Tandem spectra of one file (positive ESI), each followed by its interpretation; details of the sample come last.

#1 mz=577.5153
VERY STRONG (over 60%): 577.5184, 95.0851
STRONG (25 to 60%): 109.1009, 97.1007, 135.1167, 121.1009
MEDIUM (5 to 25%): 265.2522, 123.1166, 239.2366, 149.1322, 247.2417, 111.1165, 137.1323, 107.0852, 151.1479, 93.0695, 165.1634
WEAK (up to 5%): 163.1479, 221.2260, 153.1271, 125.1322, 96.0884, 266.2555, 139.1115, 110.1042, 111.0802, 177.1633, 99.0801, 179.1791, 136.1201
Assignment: Composition C37H69O4+; not identified further. Likely class: Glycerolipids. RT = 1673 s.
Peaks:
m/z 577.5184 C37H69O4+ (precursor)
m/z 265.2522 C18H33O+
m/z 247.2417 C18H31+
m/z 239.2366 C16H31O+
m/z 221.2260 C16H29+
m/z 165.1634 C12H21+
m/z 163.1479 C12H19+
m/z 153.1271 C10H17O+
m/z 151.1479 C11H19+
m/z 149.1322 C11H17+
m/z 139.1115 C9H15O+
m/z 137.1323 C10H17+
m/z 135.1167 C10H15+
m/z 125.1322 C9H17+
m/z 123.1166 C9H15+
m/z 121.1009 C9H13+
m/z 111.1165 C8H15+
m/z 111.0802 C7H11O+
m/z 109.1009 C8H13+
m/z 107.0852 C8H11+
m/z 97.1007 C7H13+
m/z 95.0851 C7H11+
m/z 93.0695 C7H9+

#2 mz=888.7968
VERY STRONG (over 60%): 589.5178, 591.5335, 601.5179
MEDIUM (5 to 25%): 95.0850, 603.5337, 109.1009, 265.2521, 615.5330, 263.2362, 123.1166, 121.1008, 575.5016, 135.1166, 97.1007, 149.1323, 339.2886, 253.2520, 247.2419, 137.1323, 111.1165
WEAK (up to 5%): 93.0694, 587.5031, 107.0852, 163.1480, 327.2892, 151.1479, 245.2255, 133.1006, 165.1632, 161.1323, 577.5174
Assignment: Level 3: TG 53:3 | C56H102O6 | [M+NH4]+. RT = 1666 s.
Peaks:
m/z 615.5330 C40H71O4+
m/z 603.5337 C39H71O4+
m/z 601.5179 C39H69O4+
m/z 591.5335 C38H71O4+
m/z 589.5178 C38H69O4+
m/z 587.5031 C38H67O4+
m/z 575.5016 C37H67O4+
m/z 339.2886 C21H39O3+
m/z 327.2892 C20H39O3+
m/z 265.2521 C18H33O+
m/z 263.2362 C18H31O+
m/z 253.2520 C17H33O+
m/z 247.2419 C18H31+
m/z 163.1480 C12H19+
m/z 149.1323 C11H17+
m/z 137.1323 C10H17+
m/z 135.1166 C10H15+
m/z 123.1166 C9H15+
m/z 121.1008 C9H13+
m/z 111.1165 C8H15+
m/z 109.1009 C8H13+
m/z 107.0852 C8H11+
m/z 97.1007 C7H13+
m/z 95.0850 C7H11+
m/z 93.0694 C7H9+

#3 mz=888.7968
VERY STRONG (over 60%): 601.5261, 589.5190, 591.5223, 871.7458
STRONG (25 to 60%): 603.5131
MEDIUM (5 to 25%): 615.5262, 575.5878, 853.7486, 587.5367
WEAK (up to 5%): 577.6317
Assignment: Composition C56H106NO6+; not identified further. Likely class: Glycerolipids. RT = 1667 s.
Peaks:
m/z 591.5223 C37H69NO4+•
m/z 589.5190 C38H69O4+
m/z 587.5367 C39H71O3+

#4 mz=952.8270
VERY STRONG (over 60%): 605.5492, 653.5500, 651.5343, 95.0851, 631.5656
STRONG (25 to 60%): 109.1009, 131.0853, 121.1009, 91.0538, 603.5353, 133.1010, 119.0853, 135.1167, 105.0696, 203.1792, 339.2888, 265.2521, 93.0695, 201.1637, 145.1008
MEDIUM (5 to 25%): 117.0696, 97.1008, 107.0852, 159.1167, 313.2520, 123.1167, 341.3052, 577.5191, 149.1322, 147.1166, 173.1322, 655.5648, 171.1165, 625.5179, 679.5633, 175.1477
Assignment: Composition C61H110NO6+; not identified further. RT = 1669 s.
Peaks:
m/z 679.5633 C45H75O4+
m/z 655.5648 C43H75O4+
m/z 653.5500 C43H73O4+
m/z 651.5343 C43H71O4+
m/z 631.5656 C41H75O4+
m/z 625.5179 C41H69O4+
m/z 605.5492 C39H73O4+
m/z 577.5191 C37H69O4+
m/z 341.3052 C21H41O3+
m/z 339.2888 C21H39O3+
m/z 313.2520 C22H33O+
m/z 265.2521 C18H33O+
m/z 203.1792 C15H23+
m/z 201.1637 C15H21+
m/z 175.1477 C13H19+
m/z 173.1322 C13H17+
m/z 171.1165 C13H15+
m/z 159.1167 C12H15+
m/z 149.1322 C11H17+
m/z 147.1166 C11H15+
m/z 145.1008 C11H13+
m/z 135.1167 C10H15+
m/z 133.1010 C10H13+
m/z 131.0853 C10H11+
m/z 123.1167 C9H15+
m/z 121.1009 C9H13+
m/z 119.0853 C9H11+
m/z 117.0696 C9H9+
m/z 109.1009 C8H13+
m/z 107.0852 C8H11+
m/z 105.0696 C8H9+
m/z 97.1008 C7H13+
m/z 95.0851 C7H11+
m/z 93.0695 C7H9+
m/z 91.0538 C7H7+

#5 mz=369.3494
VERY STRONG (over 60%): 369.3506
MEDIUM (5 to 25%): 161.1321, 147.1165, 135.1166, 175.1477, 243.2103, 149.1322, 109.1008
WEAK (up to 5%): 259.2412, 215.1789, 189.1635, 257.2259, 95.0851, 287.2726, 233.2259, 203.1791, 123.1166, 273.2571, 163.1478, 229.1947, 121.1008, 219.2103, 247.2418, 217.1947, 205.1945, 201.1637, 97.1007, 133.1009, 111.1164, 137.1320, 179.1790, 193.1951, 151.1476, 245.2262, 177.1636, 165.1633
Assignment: Composition C27H45+; not identified further. Likely class: Steroids and steroid derivatives. RT = 1666 s.
Peaks:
m/z 369.3506 C27H45+ (precursor)
m/z 287.2726 C21H35+ loss of C6H10
m/z 273.2571 C20H33+ loss of C7H12
m/z 259.2412 C19H31+
m/z 257.2259 C19H29+
m/z 247.2418 C18H31+
m/z 245.2262 C18H29+
m/z 243.2103 C18H27+
m/z 233.2259 C17H29+
m/z 229.1947 C17H25+
m/z 219.2103 C16H27+
m/z 217.1947 C16H25+
m/z 215.1789 C16H23+
m/z 205.1945 C15H25+
m/z 203.1791 C15H23+
m/z 201.1637 C15H21+
m/z 193.1951 C14H25+
m/z 189.1635 C14H21+
m/z 179.1790 C13H23+
m/z 177.1636 C13H21+
m/z 175.1477 C13H19+
m/z 165.1633 C12H21+
m/z 163.1478 C12H19+
m/z 161.1321 C12H17+
m/z 151.1476 C11H19+
m/z 149.1322 C11H17+
m/z 147.1165 C11H15+
m/z 137.1320 C10H17+
m/z 135.1166 C10H15+
m/z 133.1009 C10H13+
m/z 123.1166 C9H15+
m/z 121.1008 C9H13+
m/z 111.1164 C8H15+
m/z 109.1008 C8H13+
m/z 97.1007 C7H13+
m/z 95.0851 C7H11+

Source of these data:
Sample origin: Homo sapiens
Mass spectrometer: LTQ Velos ETD
Study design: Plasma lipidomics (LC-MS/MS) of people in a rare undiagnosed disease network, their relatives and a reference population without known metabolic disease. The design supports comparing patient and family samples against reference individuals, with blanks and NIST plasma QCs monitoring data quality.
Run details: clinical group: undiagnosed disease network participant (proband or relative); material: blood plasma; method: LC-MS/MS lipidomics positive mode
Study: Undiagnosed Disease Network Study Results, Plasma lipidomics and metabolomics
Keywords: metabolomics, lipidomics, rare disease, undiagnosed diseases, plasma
